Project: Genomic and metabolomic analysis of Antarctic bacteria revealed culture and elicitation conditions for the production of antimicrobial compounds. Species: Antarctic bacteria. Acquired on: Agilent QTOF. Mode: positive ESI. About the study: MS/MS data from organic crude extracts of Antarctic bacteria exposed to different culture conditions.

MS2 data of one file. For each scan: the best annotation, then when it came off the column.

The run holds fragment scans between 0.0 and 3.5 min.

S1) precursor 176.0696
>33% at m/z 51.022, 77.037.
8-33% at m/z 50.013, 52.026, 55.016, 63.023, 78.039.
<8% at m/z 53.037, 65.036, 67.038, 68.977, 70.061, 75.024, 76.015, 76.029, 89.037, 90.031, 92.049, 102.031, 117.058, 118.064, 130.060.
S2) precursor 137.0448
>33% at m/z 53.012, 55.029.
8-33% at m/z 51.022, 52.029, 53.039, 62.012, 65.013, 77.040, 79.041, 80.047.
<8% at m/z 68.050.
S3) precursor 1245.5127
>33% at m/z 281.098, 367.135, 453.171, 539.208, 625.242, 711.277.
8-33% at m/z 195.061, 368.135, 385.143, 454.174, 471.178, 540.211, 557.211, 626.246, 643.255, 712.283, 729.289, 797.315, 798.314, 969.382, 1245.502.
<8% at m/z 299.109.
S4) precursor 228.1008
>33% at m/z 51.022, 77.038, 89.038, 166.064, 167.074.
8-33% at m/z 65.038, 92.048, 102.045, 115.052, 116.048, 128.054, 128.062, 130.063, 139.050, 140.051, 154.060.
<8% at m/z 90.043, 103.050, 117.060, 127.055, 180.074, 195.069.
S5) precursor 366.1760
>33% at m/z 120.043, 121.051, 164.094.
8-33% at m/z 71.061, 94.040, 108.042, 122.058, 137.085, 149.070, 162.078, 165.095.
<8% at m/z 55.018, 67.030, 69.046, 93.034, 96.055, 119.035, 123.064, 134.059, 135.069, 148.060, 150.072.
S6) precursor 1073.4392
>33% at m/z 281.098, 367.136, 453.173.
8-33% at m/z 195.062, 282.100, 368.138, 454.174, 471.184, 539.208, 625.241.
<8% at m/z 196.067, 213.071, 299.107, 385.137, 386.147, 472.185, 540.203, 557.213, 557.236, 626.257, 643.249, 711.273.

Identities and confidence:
S1 (176.0696): Composition C10H10NO2+; not identified further. RT 59 s.
Fragment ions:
  118.064 C8H8N+ (C2H2O2 lost)
  92.049 C6H6N+ (C4H4O2 lost)
  89.037 C7H5+ (C3H5NO2 lost)
  77.037 C6H5+ (C4H5NO2 lost)
  63.023 C5H3+ (C5H7NO2 lost)
  51.022 C4H3+ (C6H7NO2 lost)
S2 (137.0448): Best ion formula, uncertain: C5H5N4O+. RT 31 s.
Candidates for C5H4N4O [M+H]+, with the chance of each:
  8H-purin-2-ol, Oc1ncc2c(n1)=NCN=2: 42%
  Allopurinol, Oc1ncnc2n[nH]cc12: 5%
  3H-pyrazolo[4,3-d]pyrimidin-7-ol, Oc1ncnc2c1N=NC2: 4%
  none of these: 49%
Fragment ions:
  65.013 C3HN2+ (C2H4N2O lost)
  55.029 C2H3N2+ (C3H2N2O lost)
  53.012 C2HN2+ (C3H4N2O lost)
S3 (1245.5127): C56H86NaO29+; most likely C56H86O29 as [M+Na]+. No structure assigned. RT 145 s.
Candidates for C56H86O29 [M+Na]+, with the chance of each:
  CC(O)CC(=O)OC(C)CC(=O)OC(C)CC(=O)OC(C)CC(=O)OC(C)CC(=O)OC(C)CC(=O)OC(C)CC(=O)OC(C)CC(=O)OC(C)CC(=O)OC(C)CC(=O)OC(C)CC(=O)OC(C)CC(=O)OC(C)CC(=O)OC(C)CC(=O)O (in silico): 22%
  none of these: 78%
Fragment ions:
  1245.502 C56H86NaO29+ (precursor)
  195.061 C8H12NaO4+
S4 (228.1008): Best ion formula, uncertain: C14H14NO2+. Confidence 0.73. RT 176 s.
Fragment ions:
  166.064 C12H8N+ (C2H6O2 lost)
  130.063 C9H8N+ (C5H6O2 lost)
  127.055 C10H7+ (C4H7NO2 lost)
  116.048 C8H6N+ (C6H8O2 lost)
  92.048 C6H6N+ (C8H8O2 lost)
  89.038 C7H5+ (C7H9NO2 lost)
  77.038 C6H5+ (C8H9NO2 lost)
  65.038 C5H5+ (C9H9NO2 lost)
  51.022 C4H3+ (C10H11NO2 lost)
S5 (366.1760): C16H24N5O5+; most likely C16H23N5O5 as [M+H]+. No structure assigned. Likely class: Purine nucleosides. Confidence 0.98. RT 79 s.
Candidates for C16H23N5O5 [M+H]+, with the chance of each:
  CN(C)c1ncnc2c1ncn2C1OC(CO)C(O)C1OC1CCCO1: 9%
  CCCC(=O)OCC1OC(n2cnc3c(N(C)C)ncnc32)C(O)C1O (in silico): 8%
  CC(C)C(=O)OCC1OC(n2cnc3c(N(C)C)ncnc32)C(O)C1O (in silico): 5%
  none of these: 78%
Fragment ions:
  162.078 C7H8N5+
  149.070 C8H9N2O+
  123.064 C4H11O4+
  121.051 C5H5N4+
  120.043 C7H6NO+
  119.035 C5H3N4+
  96.055 C4H6N3+
  94.040 C4H4N3+
  93.034 C6H5O+
  71.061 C3H7N2+
  69.046 C3H5N2+
  67.030 C3H3N2+
  55.018 C3H3O+
S6 (1073.4392): C48H74NaO25+; most likely C48H74O25 as [M+Na]+. No structure assigned. Likely class: Carboxylic acids and derivatives. RT 142 s.
Candidates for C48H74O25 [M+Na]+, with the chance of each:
  CC(O)CC(=O)OC(C)CC(=O)OC(C)CC(=O)OC(C)CC(=O)OC(C)CC(=O)OC(C)CC(=O)OC(C)CC(=O)OC(C)CC(=O)OC(C)CC(=O)OC(C)CC(=O)OC(C)CC(=O)OC(C)CC(=O)O (in silico): 22%
  none of these: 78%
Fragment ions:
  385.137 C23H22NaO4+
  195.062 C8H12NaO4+
